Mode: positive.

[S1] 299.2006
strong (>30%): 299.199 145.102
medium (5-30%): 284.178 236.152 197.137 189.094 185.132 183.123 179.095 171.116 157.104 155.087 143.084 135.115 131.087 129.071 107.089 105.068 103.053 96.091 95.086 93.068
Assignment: The ion is C20H27O2+. It comes off at 4.2 min.
Fragment ions: 95.086 C7H11+ | 129.071 C10H9+ (C10H18O2 lost) | 145.102 C11H13+ (C9H14O2 lost) | 155.087 C12H11+ (C8H16O2 lost) | 284.178 C19H24O2+• | 299.199 precursor

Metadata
Source: Mus musculus
MS platform: impact
Material: feces
Genotype: ApoE knockout
Dataset: ApoE-Knockout Mice Hypoxia Antibiotics
